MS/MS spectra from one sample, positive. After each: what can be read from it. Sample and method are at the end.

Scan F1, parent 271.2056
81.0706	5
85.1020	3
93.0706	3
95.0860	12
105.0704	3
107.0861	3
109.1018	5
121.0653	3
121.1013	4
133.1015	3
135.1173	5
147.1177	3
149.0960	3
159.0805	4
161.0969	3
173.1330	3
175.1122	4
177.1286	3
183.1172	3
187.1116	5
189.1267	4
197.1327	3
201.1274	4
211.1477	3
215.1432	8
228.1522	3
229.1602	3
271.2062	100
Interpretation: Ion formula C19H27O+; adduct and structure open. Retention 11.0 min.
Fragment ions: 81.0706 = C6H9+ (C13H18O lost); 85.1020 = C6H13+ (C13H14O lost); 93.0706 = C7H9+ (C12H18O lost); 95.0860 = C7H11+ (C12H16O lost); 105.0704 = C8H9+ (C11H18O lost); 107.0861 = C8H11+ (C11H16O lost); 109.1018 = C8H13+ (C11H14O lost); 121.0653 = C8H9O+ (C11H18 lost); 121.1013 = C9H13+ (C10H14O lost); 135.1173 = C10H15+ (C9H12O lost); 147.1177 = C11H15+ (C8H12O lost); 149.0960 = C10H13O+ (C9H14 lost); 159.0805 = C11H11O+ (C8H16 lost); 161.0969 = C11H13O+ (C8H14 lost); 173.1330 = C13H17+ (C6H10O lost); 175.1122 = C12H15O+ (C7H12 lost); 177.1286 = C12H17O+ (C7H10 lost); 183.1172 = C14H15+ (C5H12O lost); 187.1116 = C13H15O+ (C6H12 lost); 197.1327 = C15H17+ (C4H10O lost); 201.1274 = C14H17O+ (C5H10 lost); 215.1432 = C15H19O+ (C4H8 lost); 228.1522 = C16H20O+•; 229.1602 = C16H21O+ (C3H6 lost); 271.2062 = precursor

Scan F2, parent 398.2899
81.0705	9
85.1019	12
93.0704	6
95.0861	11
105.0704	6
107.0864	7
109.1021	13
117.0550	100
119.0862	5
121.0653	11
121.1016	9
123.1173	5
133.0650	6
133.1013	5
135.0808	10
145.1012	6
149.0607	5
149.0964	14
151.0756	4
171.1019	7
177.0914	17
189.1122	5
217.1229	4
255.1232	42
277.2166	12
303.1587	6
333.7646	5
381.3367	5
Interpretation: Ion C22H40NO5+, likely [M+NH4]+ of C22H36O5; structure open. Retention 11.0 min.
Fragment ions: 81.0705 = C6H9+; 85.1019 = C6H13+; 93.0704 = C7H9+; 95.0861 = C7H11+; 105.0704 = C8H9+; 107.0864 = C8H11+; 109.1021 = C8H13+; 117.0550 = C5H9O3+; 119.0862 = C9H11+; 121.0653 = C8H9O+; 121.1016 = C9H13+; 123.1173 = C9H15+; 133.0650 = C9H9O+; 135.0808 = C9H11O+; 149.0607 = C9H9O2+; 149.0964 = C10H13O+; 151.0756 = C9H11O2+; 171.1019 = C9H15O3+; 177.0914 = C11H13O2+; 189.1122 = C9H17O4+; 217.1229 = C14H17O2+ (C8H23NO3 lost); 255.1232 = C13H19O5+ (C9H21N lost); 277.2166 = C18H29O2+ (C4H11NO3 lost)

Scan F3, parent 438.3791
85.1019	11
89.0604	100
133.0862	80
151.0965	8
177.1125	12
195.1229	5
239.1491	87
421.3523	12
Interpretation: Ion C23H52NO6+, likely [M+NH4]+ of C23H48O6; structure open. Retention 11.0 min.
Fragment ions: 85.1019 = C6H13+; 151.0965 = C6H15O4+; 195.1229 = C8H19O5+; 239.1491 = C10H23O6+ (C13H29N lost)
Ranked candidates for C23H48O6 [M+NH4]+: 2-[2-[2-[2-(2-tridecoxyethoxy)ethoxy]ethoxy]ethoxy]ethanol, CCCCCCCCCCCCCOCCOCCOCCOCCOCCO 0.22; CCCCCCCCCCCC(C)OCCOCCOCCOCCOCCO (in silico) 0.05; none of these 0.73

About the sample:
Source given for the study: environmental samples
Mass spectrometer: Q Exactive
Preparation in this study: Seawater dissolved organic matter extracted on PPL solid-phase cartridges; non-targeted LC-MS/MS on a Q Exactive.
Extract: PPL solid-phase extraction
Material: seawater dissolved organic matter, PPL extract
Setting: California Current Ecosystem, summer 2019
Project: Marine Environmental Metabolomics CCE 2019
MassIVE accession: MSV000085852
